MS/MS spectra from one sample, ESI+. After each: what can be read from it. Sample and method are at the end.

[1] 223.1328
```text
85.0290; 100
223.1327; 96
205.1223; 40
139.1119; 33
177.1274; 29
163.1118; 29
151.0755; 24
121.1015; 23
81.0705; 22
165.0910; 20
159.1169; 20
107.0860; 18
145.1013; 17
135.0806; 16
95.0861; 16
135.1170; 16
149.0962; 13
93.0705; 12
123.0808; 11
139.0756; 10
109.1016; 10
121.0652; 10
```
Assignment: Ion C13H19O3+, likely [M+H]+ of C13H18O3; structure open. Confidence 0.85. Observed at 6.4 min.
Assigned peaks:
  81.0705 = C6H9+
  85.0290 = C4H5O2+
  93.0705 = C7H9+
  95.0861 = C7H11+
  107.0860 = C8H11+
  109.1016 = C8H13+
  121.0652 = C8H9O+
  121.1015 = C9H13+
  123.0808 = C8H11O+
  135.0806 = C9H11O+ (C4H8O2 lost)
  135.1170 = C10H15+ (C3H4O3 lost)
  139.0756 = C8H11O2+ (C5H8O lost)
  139.1119 = C9H15O+ (C4H4O2 lost)
  145.1013 = C11H13+ (C2H6O3 lost)
  149.0962 = C10H13O+ (C3H6O2 lost)
  151.0755 = C9H11O2+ (C4H8O lost)
  159.1169 = C12H15+ (CH2O2 + H2O lost)
  163.1118 = C11H15O+ (C2H4O2 lost)
  165.0910 = C10H13O2+ (C3H6O lost)
  177.1274 = C12H17O+ (CH2O2 lost)
  205.1223 = C13H17O2+ (H2O lost)
  223.1327 = C13H19O3+ precursor

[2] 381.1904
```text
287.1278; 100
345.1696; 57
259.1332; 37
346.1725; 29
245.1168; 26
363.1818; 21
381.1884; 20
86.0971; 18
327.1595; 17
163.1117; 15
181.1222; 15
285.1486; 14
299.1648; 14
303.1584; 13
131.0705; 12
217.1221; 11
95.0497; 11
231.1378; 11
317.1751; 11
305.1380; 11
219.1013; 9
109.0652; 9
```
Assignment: Level 4: C20H28O7 | [M+H]+. Observed at 6.4 min.
Assigned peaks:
  95.0497 = C6H7O+
  109.0652 = C7H9O+
  131.0705 = C6H11O3+
  163.1117 = C11H15O+
  181.1222 = C11H17O2+
  217.1221 = C14H17O2+
  219.1013 = C13H15O3+
  231.1378 = C15H19O2+
  245.1168 = C15H17O3+
  259.1332 = C16H19O3+
  285.1486 = C18H21O3+ (C2H8O4 lost)
  287.1278 = C17H19O4+ (C3H10O3 lost)
  299.1648 = C19H23O3+ (CH6O4 lost)
  305.1380 = C17H21O5+ (C3H8O2 lost)
  317.1751 = C19H25O4+ (CH2O2 + H2O lost)
  327.1595 = C20H23O4+ (3 H2O lost)
  345.1696 = C20H25O5+ (2 H2O lost)
  363.1818 = C20H27O6+ (H2O lost)
  381.1884 = C20H29O7+ precursor

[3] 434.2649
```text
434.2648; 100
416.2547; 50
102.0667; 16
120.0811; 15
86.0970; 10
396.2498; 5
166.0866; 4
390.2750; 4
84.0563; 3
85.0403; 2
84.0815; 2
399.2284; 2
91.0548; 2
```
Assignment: Ion formula C23H36N3O5+; adduct and structure open. Confidence 0.94. Observed at 6.4 min.
Assigned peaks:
  84.0563 = C3H6N3+
  86.0970 = C5H12N+
  102.0667 = C3H8N3O+
  166.0866 = C9H12NO2+
  390.2750 = C22H36N3O3+ (CO2 lost)
  396.2498 = C20H34N3O5+ (C3H2 lost)
  416.2547 = C23H34N3O4+ (H2O lost)
  434.2648 = C23H36N3O5+ precursor

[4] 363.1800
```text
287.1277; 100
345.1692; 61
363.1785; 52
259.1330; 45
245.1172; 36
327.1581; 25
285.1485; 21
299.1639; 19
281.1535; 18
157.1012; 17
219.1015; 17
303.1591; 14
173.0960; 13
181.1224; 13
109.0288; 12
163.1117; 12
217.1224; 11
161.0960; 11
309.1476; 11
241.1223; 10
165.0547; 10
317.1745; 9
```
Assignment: No confident match or formula. Observed at 6.4 min.

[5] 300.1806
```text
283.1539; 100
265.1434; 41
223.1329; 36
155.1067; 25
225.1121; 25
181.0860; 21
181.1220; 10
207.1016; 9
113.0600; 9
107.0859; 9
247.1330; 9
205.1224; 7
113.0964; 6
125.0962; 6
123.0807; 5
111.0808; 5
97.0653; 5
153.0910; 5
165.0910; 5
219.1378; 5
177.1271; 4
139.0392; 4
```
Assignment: Ion C15H26NO5+, likely [M+NH4]+ of C15H22O5; structure open. Confidence 0.99. Observed at 6.5 min.
Assigned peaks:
  97.0653 = C6H9O+
  107.0859 = C8H11+
  111.0808 = C7H11O+
  113.0600 = C6H9O2+
  113.0964 = C7H13O+
  123.0807 = C8H11O+
  125.0962 = C8H13O+
  139.0392 = C7H7O3+
  153.0910 = C9H13O2+
  155.1067 = C9H15O2+
  165.0910 = C10H13O2+
  177.1271 = C12H17O+
  181.0860 = C10H13O3+
  181.1220 = C11H17O2+
  205.1224 = C13H17O2+ (C2H9NO3 lost)
  207.1016 = C12H15O3+ (C3H11NO2 lost)
  219.1378 = C14H19O2+ (CH7NO3 lost)
  223.1329 = C13H19O3+ (C2H7NO2 lost)
  225.1121 = C12H17O4+ (C3H9NO lost)
  247.1330 = C15H19O3+ (2 H2O + NH3 lost)
  265.1434 = C15H21O4+ (H2O + NH3 lost)
  283.1539 = C15H23O5+ (NH3 lost)

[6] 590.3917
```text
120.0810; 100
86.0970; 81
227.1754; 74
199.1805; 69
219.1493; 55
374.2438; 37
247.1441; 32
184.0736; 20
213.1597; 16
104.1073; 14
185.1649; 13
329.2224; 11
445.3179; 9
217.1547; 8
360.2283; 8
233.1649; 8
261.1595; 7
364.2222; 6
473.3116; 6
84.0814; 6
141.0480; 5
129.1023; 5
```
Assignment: Ion C31H52N5O6+, likely [M+H]+ of C31H51N5O6; structure open. Confidence 1.00. Observed at 6.5 min.
Assigned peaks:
  84.0814 = C5H10N+
  86.0970 = C5H12N+
  104.1073 = C5H14NO+
  184.0736 = C9H12O4+•
  185.1649 = C10H21N2O+
  199.1805 = C11H23N2O+
  213.1597 = C11H21N2O2+
  217.1547 = C10H21N2O3+
  219.1493 = C13H19N2O+
  227.1754 = C12H23N2O2+
  233.1649 = C14H21N2O+
  247.1441 = C14H19N2O2+
  261.1595 = C15H21N2O2+
  329.2224 = C20H29N2O2+
  360.2283 = C20H30N3O3+
  374.2438 = C21H32N3O3+
  445.3179 = C25H41N4O3+
  473.3116 = C26H41N4O4+

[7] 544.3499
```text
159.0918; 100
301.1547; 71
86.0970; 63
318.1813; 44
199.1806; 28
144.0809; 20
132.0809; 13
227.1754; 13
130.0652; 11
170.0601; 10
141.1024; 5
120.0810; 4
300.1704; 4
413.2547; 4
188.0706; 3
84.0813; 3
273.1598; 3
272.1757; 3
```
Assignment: Ion C29H46N5O5+, likely [M+H]+ of C29H45N5O5; structure open. Class: Polypeptides. Confidence 0.99. Observed at 6.5 min.
Assigned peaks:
  86.0970 = C5H12N+
  130.0652 = C9H8N+
  132.0809 = C9H10N+
  141.1024 = C7H13N2O+
  144.0809 = C10H10N+
  159.0918 = C10H11N2+
  170.0601 = C11H8NO+
  199.1806 = C11H23N2O+
  227.1754 = C12H23N2O2+
  301.1547 = C17H21N2O3+
  318.1813 = C17H24N3O3+

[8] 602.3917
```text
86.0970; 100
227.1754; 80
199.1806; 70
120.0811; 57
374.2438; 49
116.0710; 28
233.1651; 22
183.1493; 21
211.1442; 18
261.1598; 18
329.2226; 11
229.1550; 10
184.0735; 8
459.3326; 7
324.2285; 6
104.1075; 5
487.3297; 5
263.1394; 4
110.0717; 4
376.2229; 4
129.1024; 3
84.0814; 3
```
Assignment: Ion C32H52N5O6+, likely [M+H]+ of C32H51N5O6; structure open. Class: Polypeptides. Confidence 0.99. Observed at 6.5 min.
Assigned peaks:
  86.0970 = C5H12N+
  104.1075 = C5H14NO+
  110.0717 = C5H8N3+
  116.0710 = C5H10NO2+
  183.1493 = C10H19N2O+
  199.1806 = C11H23N2O+
  211.1442 = C11H19N2O2+
  227.1754 = C12H23N2O2+
  229.1550 = C11H21N2O3+
  233.1651 = C14H21N2O+
  261.1598 = C15H21N2O2+
  263.1394 = C14H19N2O3+
  324.2285 = C17H30N3O3+
  329.2226 = C20H29N2O2+
  374.2438 = C21H32N3O3+
  459.3326 = C26H43N4O3+
  487.3297 = C27H43N4O4+

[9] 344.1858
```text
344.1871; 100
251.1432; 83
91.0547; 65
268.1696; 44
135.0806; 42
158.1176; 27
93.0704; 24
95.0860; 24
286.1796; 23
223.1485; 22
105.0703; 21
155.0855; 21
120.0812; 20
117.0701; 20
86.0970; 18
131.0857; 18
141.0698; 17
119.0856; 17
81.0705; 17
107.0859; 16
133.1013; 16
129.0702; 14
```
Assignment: Ion formula C20H26NO4+; adduct and structure open. Confidence 0.99. Observed at 6.5 min.
Assigned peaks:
  81.0705 = C6H9+
  86.0970 = C5H12N+
  91.0547 = C7H7+
  93.0704 = C7H9+
  95.0860 = C7H11+
  105.0703 = C8H9+
  107.0859 = C8H11+
  117.0701 = C9H9+
  119.0856 = C9H11+
  129.0702 = C10H9+
  131.0857 = C10H11+
  133.1013 = C10H13+
  135.0806 = C9H11O+
  141.0698 = C11H9+
  155.0855 = C12H11+
  158.1176 = C8H16NO2+
  223.1485 = C17H19+
  251.1432 = C18H19O+ (C2H7NO3 lost)
  268.1696 = C18H22NO+ (C2H4O3 lost)
  344.1871 = C20H26NO4+ precursor

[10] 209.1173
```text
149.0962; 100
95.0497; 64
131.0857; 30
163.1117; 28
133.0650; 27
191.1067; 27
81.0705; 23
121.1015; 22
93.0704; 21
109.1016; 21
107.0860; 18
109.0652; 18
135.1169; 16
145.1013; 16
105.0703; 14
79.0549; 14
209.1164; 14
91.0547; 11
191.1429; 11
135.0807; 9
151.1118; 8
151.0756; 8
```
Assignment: Ion formula C12H17O3+; adduct and structure open. Confidence 1.00. Observed at 6.6 min.
Assigned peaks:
  79.0549 = C6H7+
  81.0705 = C6H9+
  91.0547 = C7H7+
  93.0704 = C7H9+
  95.0497 = C6H7O+
  105.0703 = C8H9+
  107.0860 = C8H11+
  109.0652 = C7H9O+
  109.1016 = C8H13+
  121.1015 = C9H13+ (C3H4O3 lost)
  131.0857 = C10H11+ (C2H6O3 lost)
  133.0650 = C9H9O+ (C3H8O2 lost)
  135.0807 = C9H11O+ (C3H6O2 lost)
  135.1169 = C10H15+ (C2H2O3 lost)
  145.1013 = C11H13+ (CH2O2 + H2O lost)
  149.0962 = C10H13O+ (C2H4O2 lost)
  151.0756 = C9H11O2+ (C3H6O lost)
  151.1118 = C10H15O+ (C2H2O2 lost)
  163.1117 = C11H15O+ (CH2O2 lost)
  191.1067 = C12H15O2+ (H2O lost)
  209.1164 = C12H17O3+ precursor

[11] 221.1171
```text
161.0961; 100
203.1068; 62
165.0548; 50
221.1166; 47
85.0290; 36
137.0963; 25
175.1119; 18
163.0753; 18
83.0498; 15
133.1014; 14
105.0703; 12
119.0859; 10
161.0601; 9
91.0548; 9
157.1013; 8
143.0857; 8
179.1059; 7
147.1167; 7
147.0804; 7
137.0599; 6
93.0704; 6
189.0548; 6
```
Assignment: Ion formula C13H17O3+; adduct and structure open. Confidence 1.00. Observed at 6.6 min.
Assigned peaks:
  83.0498 = C5H7O+
  85.0290 = C4H5O2+
  91.0548 = C7H7+
  93.0704 = C7H9+
  105.0703 = C8H9+
  119.0859 = C9H11+
  133.1014 = C10H13+ (C3H4O3 lost)
  137.0599 = C8H9O2+ (C5H8O lost)
  137.0963 = C9H13O+ (C4H4O2 lost)
  143.0857 = C11H11+ (C2H6O3 lost)
  147.0804 = C10H11O+ (C3H6O2 lost)
  147.1167 = C11H15+ (C2H2O3 lost)
  157.1013 = C12H13+ (CH2O2 + H2O lost)
  161.0601 = C10H9O2+ (C3H8O lost)
  161.0961 = C11H13O+ (C2H4O2 lost)
  163.0753 = C10H11O2+ (C3H6O lost)
  165.0548 = C9H9O3+ (C4H8 lost)
  175.1119 = C12H15O+ (CH2O2 lost)
  203.1068 = C13H15O2+ (H2O lost)
  221.1166 = C13H17O3+ precursor

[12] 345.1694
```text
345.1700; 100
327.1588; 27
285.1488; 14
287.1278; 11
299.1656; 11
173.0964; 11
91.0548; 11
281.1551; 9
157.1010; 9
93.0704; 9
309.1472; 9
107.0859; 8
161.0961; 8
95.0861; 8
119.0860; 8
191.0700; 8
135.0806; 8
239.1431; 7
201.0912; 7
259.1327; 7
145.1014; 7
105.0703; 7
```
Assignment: Ion formula C20H25O5+; adduct and structure open. Confidence 1.00. Observed at 6.7 min.
Assigned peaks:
  91.0548 = C7H7+
  93.0704 = C7H9+
  95.0861 = C7H11+
  105.0703 = C8H9+
  107.0859 = C8H11+
  119.0860 = C9H11+
  135.0806 = C9H11O+
  145.1014 = C11H13+
  157.1010 = C12H13+
  161.0961 = C11H13O+
  173.0964 = C12H13O+
  191.0700 = C11H11O3+
  201.0912 = C13H13O2+
  239.1431 = C17H19O+
  259.1327 = C16H19O3+ (C4H6O2 lost)
  281.1551 = C19H21O2+ (CH2O2 + H2O lost)
  285.1488 = C18H21O3+ (C2H4O2 lost)
  287.1278 = C17H19O4+ (C3H6O lost)
  299.1656 = C19H23O3+ (CH2O2 lost)
  327.1588 = C20H23O4+ (H2O lost)
  345.1700 = C20H25O5+ precursor

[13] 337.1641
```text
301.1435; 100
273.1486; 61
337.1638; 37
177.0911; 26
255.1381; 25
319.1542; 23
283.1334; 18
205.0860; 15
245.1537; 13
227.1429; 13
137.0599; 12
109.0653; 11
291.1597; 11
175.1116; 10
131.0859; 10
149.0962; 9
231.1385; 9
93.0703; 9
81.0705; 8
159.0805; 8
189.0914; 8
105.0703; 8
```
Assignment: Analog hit: Artemisitene | C=C1C(=O)OC2OC3(C)CCC4C(C)CCC1C24OO3 | [M+H]+ | delta +56.0262 | +C3H4O. That gives C18H24O6 ([M+H]+). The link is tentative. Observed at 6.7 min.
Assigned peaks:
  93.0703 = C7H9+
  105.0703 = C8H9+
  131.0859 = C10H11+
  149.0962 = C10H13O+
  159.0805 = C11H11O+
  175.1116 = C12H15O+
  177.0911 = C11H13O2+
  205.0860 = C12H13O3+
  227.1429 = C16H19O+
  231.1385 = C15H19O2+
  245.1537 = C16H21O2+ (C2H4O4 lost)
  255.1381 = C17H19O2+ (CH6O4 lost)
  273.1486 = C17H21O3+ (CH2O2 + H2O lost)
  283.1334 = C18H19O3+ (3 H2O lost)
  301.1435 = C18H21O4+ (2 H2O lost)
  319.1542 = C18H23O5+ (H2O lost)
  337.1638 = C18H25O6+ precursor

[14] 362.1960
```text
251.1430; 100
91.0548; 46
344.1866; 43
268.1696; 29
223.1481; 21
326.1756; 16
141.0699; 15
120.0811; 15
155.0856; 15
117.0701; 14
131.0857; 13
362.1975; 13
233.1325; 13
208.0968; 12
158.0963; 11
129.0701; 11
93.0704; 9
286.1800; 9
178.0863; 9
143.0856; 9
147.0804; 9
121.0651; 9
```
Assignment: Ion formula C20H28NO5+; adduct and structure open. Confidence 1.00. Observed at 6.7 min.
Assigned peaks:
  91.0548 = C7H7+
  93.0704 = C7H9+
  117.0701 = C9H9+
  121.0651 = C8H9O+
  129.0701 = C10H9+
  131.0857 = C10H11+
  141.0699 = C11H9+
  143.0856 = C11H11+
  147.0804 = C10H11O+
  155.0856 = C12H11+
  158.0963 = C11H12N+
  178.0863 = C10H12NO2+
  208.0968 = C11H14NO3+
  223.1481 = C17H19+
  233.1325 = C18H17+
  251.1430 = C18H19O+
  268.1696 = C18H22NO+ (C2H6O4 lost)
  286.1800 = C18H24NO2+ (C2H4O3 lost)
  326.1756 = C20H24NO3+ (2 H2O lost)
  344.1866 = C20H26NO4+ (H2O lost)
  362.1975 = C20H28NO5+ precursor

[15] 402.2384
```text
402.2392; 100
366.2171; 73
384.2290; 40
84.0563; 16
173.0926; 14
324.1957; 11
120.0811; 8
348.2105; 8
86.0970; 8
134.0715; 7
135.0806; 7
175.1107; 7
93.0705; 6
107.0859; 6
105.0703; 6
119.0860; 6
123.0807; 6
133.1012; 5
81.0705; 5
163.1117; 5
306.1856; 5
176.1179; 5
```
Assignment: Best ion formula, uncertain: C22H32N3O4+. Confidence 0.79. Observed at 6.7 min.
Assigned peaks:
  81.0705 = C6H9+
  84.0563 = C3H6N3+
  86.0970 = C5H12N+
  93.0705 = C7H9+
  105.0703 = C8H9+
  107.0859 = C8H11+
  119.0860 = C9H11+
  123.0807 = C8H11O+
  133.1012 = C10H13+
  134.0715 = C7H8N3+
  135.0806 = C9H11O+
  163.1117 = C11H15O+
  173.0926 = C7H13N2O3+
  176.1179 = C10H14N3+
  306.1856 = C21H24NO+ (CH8N2O3 lost)
  324.1957 = C21H26NO2+ (CH6N2O2 lost)
  366.2171 = C22H28N3O2+ (2 H2O lost)
  384.2290 = C22H30N3O3+ (H2O lost)
  402.2392 = C22H32N3O4+ precursor

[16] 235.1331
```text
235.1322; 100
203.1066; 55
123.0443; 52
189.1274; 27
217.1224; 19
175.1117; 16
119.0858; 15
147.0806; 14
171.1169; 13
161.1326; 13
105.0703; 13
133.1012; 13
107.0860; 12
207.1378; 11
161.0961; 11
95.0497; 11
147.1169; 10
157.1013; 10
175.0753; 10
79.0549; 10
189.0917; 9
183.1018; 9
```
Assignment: Ion formula C14H19O3+; adduct and structure open. Confidence 1.00. Observed at 6.7 min.
Assigned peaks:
  79.0549 = C6H7+
  95.0497 = C6H7O+
  105.0703 = C8H9+
  107.0860 = C8H11+
  119.0858 = C9H11+
  123.0443 = C7H7O2+
  133.1012 = C10H13+
  147.0806 = C10H11O+ (C4H8O2 lost)
  147.1169 = C11H15+ (C3H4O3 lost)
  157.1013 = C12H13+ (C2H6O3 lost)
  161.0961 = C11H13O+ (C3H6O2 lost)
  161.1326 = C12H17+ (C2H2O3 lost)
  171.1169 = C13H15+ (CH2O2 + H2O lost)
  175.0753 = C11H11O2+ (C3H8O lost)
  175.1117 = C12H15O+ (C2H4O2 lost)
  183.1018 = C10H15O3+ (C4H4 lost)
  189.0917 = C12H13O2+ (C2H6O lost)
  189.1274 = C13H17O+ (CH2O2 lost)
  203.1066 = C13H15O2+ (CH4O lost)
  207.1378 = C13H19O2+ (CO lost)
  217.1224 = C14H17O2+ (H2O lost)
  235.1322 = C14H19O3+ precursor

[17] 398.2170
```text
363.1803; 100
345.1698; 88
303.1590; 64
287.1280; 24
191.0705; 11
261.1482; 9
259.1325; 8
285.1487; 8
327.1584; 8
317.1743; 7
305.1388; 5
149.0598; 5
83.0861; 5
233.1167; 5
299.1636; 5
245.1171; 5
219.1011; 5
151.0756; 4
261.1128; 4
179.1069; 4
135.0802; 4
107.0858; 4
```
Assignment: Ion C20H32NO7+, likely [M+NH4]+ of C20H28O7; structure open. Confidence 0.97. Observed at 6.8 min.
Assigned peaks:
  83.0861 = C6H11+
  149.0598 = C9H9O2+
  151.0756 = C9H11O2+
  179.1069 = C11H15O2+
  191.0705 = C11H11O3+
  219.1011 = C13H15O3+
  233.1167 = C14H17O3+
  261.1482 = C16H21O3+
  285.1487 = C18H21O3+
  287.1280 = C17H19O4+
  303.1590 = C18H23O4+ (C2H9NO3 lost)
  305.1388 = C17H21O5+ (C3H11NO2 lost)
  317.1743 = C19H25O4+ (CH7NO3 lost)
  345.1698 = C20H25O5+ (2 H2O + NH3 lost)
  363.1803 = C20H27O6+ (H2O + NH3 lost)

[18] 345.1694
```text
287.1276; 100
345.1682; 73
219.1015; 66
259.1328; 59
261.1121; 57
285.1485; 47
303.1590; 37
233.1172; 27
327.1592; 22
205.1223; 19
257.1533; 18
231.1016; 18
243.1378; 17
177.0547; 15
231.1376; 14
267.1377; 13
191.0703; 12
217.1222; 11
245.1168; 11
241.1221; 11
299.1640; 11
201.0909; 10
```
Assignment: No annotation. Observed at 6.9 min.

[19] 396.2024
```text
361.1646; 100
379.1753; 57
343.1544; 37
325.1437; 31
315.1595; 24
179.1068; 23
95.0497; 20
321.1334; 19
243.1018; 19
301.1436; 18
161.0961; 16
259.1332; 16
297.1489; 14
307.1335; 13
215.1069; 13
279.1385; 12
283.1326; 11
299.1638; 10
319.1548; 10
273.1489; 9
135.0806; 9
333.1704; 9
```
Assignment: Ion C20H30NO7+, likely [M+NH4]+ of C20H26O7; structure open. Confidence 0.99. Observed at 6.9 min.
Assigned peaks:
  95.0497 = C6H7O+
  135.0806 = C9H11O+
  161.0961 = C11H13O+
  179.1068 = C11H15O2+
  215.1069 = C14H15O2+
  259.1332 = C16H19O3+
  273.1489 = C17H21O3+
  279.1385 = C19H19O2+
  283.1326 = C18H19O3+
  297.1489 = C19H21O3+ (CH9NO4 lost)
  299.1638 = C19H23O3+ (CH7NO4 lost)
  301.1436 = C18H21O4+ (C2H9NO3 lost)
  307.1335 = C20H19O3+ (H11NO4 lost)
  315.1595 = C19H23O4+ (CH7NO3 lost)
  319.1548 = C18H23O5+ (C2H7NO2 lost)
  321.1334 = C17H21O6+ (C3H9NO lost)
  325.1437 = C20H21O4+ (H9NO3 lost)
  333.1704 = C19H25O5+ (CH5NO2 lost)
  343.1544 = C20H23O5+ (2 H2O + NH3 lost)
  361.1646 = C20H25O6+ (H2O + NH3 lost)
  379.1753 = C20H27O7+ (NH3 lost)

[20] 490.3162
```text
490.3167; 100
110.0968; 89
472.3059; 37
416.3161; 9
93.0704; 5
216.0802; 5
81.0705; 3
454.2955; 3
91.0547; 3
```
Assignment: Ion formula C28H44NO6+; adduct and structure open. Confidence 1.00. Observed at 7.0 min.
Assigned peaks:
  93.0704 = C7H9+
  110.0968 = C7H12N+
  216.0802 = C16H10N+
  416.3161 = C26H42NO3+ (C2H2O3 lost)
  472.3059 = C28H42NO5+ (H2O lost)
  490.3167 = C28H44NO6+ precursor

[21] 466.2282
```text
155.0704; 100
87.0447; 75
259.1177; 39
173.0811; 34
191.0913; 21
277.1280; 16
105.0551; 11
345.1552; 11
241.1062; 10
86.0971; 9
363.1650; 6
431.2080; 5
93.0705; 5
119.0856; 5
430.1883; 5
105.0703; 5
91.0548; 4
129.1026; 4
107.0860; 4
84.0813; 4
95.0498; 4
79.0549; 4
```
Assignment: Ion formula C20H36NO11+; adduct and structure open. Class: Carboxylic acids and derivatives. Confidence 1.00. Observed at 7.1 min.
Assigned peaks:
  87.0447 = C4H7O2+
  91.0548 = C7H7+
  93.0705 = C7H9+
  105.0551 = C4H9O3+
  105.0703 = C8H9+
  107.0860 = C8H11+
  119.0856 = C9H11+
  155.0704 = C8H11O3+
  173.0811 = C8H13O4+
  191.0913 = C8H15O5+
  259.1177 = C12H19O6+
  277.1280 = C12H21O7+
  345.1552 = C16H25O8+
  363.1650 = C16H27O9+

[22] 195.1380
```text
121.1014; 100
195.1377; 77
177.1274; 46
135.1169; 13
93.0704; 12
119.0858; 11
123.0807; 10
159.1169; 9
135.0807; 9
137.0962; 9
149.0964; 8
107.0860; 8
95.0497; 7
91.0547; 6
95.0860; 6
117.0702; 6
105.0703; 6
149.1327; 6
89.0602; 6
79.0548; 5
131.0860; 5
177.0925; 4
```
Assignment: Ion formula C12H19O2+; adduct and structure open. Confidence 1.00. Observed at 7.2 min.
Assigned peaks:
  79.0548 = C6H7+
  91.0547 = C7H7+
  93.0704 = C7H9+
  95.0497 = C6H7O+
  95.0860 = C7H11+
  105.0703 = C8H9+ (C4H10O2 lost)
  107.0860 = C8H11+ (C4H8O2 lost)
  117.0702 = C9H9+ (C3H10O2 lost)
  119.0858 = C9H11+ (C3H8O2 lost)
  121.1014 = C9H13+ (C3H6O2 lost)
  123.0807 = C8H11O+ (C4H8O lost)
  131.0860 = C10H11+ (C2H8O2 lost)
  135.0807 = C9H11O+ (C3H8O lost)
  135.1169 = C10H15+ (C2H4O2 lost)
  137.0962 = C9H13O+ (C3H6O lost)
  149.0964 = C10H13O+ (C2H6O lost)
  149.1327 = C11H17+ (CH2O2 lost)
  159.1169 = C12H15+ (2 H2O lost)
  177.1274 = C12H17O+ (H2O lost)
  195.1377 = C12H19O2+ precursor

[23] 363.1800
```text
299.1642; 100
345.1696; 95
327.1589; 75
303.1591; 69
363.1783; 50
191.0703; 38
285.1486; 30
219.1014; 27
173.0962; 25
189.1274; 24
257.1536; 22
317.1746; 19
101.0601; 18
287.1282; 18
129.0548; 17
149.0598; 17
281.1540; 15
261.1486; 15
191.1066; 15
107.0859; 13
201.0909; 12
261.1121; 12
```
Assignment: No confident match or formula. Observed at 7.2 min.

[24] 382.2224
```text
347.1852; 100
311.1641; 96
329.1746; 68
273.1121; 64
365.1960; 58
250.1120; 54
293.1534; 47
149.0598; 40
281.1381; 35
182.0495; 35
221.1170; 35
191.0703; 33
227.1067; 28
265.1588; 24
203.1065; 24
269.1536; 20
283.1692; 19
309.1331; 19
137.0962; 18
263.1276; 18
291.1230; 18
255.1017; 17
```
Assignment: Ion C20H32NO6+, likely [M+NH4]+ of C20H28O6; structure open. Confidence 0.99. Observed at 7.3 min.
Assigned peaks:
  137.0962 = C9H13O+
  149.0598 = C9H9O2+
  191.0703 = C11H11O3+
  203.1065 = C13H15O2+
  221.1170 = C13H17O3+
  263.1276 = C15H19O4+
  265.1588 = C19H21O+
  269.1536 = C18H21O2+
  281.1381 = C15H21O5+
  283.1692 = C19H23O2+ (CH9NO4 lost)
  293.1534 = C20H21O2+ (H11NO4 lost)
  309.1331 = C16H21O6+ (C4H11N lost)
  311.1641 = C20H23O3+ (H9NO3 lost)
  329.1746 = C20H25O4+ (2 H2O + NH3 lost)
  347.1852 = C20H27O5+ (H2O + NH3 lost)
  365.1960 = C20H29O6+ (NH3 lost)

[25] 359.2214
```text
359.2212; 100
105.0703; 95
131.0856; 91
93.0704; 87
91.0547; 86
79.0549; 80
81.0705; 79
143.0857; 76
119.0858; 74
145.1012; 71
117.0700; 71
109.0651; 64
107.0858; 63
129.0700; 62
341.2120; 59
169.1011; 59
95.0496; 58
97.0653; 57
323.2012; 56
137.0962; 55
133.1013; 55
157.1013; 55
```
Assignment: Ion C22H31O4+, likely [M+H]+ of C22H30O4; structure open. Confidence 0.96. Observed at 7.3 min.
Assigned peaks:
  79.0549 = C6H7+
  81.0705 = C6H9+
  91.0547 = C7H7+
  93.0704 = C7H9+
  95.0496 = C6H7O+
  97.0653 = C6H9O+
  105.0703 = C8H9+
  107.0858 = C8H11+
  109.0651 = C7H9O+
  117.0700 = C9H9+
  119.0858 = C9H11+
  129.0700 = C10H9+
  131.0856 = C10H11+
  133.1013 = C10H13+
  137.0962 = C9H13O+
  143.0857 = C11H11+
  145.1012 = C11H13+
  157.1013 = C12H13+
  169.1011 = C13H13+
  323.2012 = C22H27O2+ (2 H2O lost)
  341.2120 = C22H29O3+ (H2O lost)
  359.2212 = C22H31O4+ precursor
Candidates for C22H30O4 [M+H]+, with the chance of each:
  Canrenoic acid, CC12CCC(=O)C=C1C=CC1C2CCC2(C)C1CCC2(O)CCC(=O)O (0.24)
  13-epi-13-J4-NeuroP, CCC1C(=O)C=CC1C=CC(O)CC=CCC=CCC=CCCC(=O)O (0.04)
  other (0.72)

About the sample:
Organism listed for the study: Lingulodinium
Mass spectrometer: Q Exactive
Setting: coastal pier, red tide bloom
Material: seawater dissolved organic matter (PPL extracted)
Method: positive mode
Data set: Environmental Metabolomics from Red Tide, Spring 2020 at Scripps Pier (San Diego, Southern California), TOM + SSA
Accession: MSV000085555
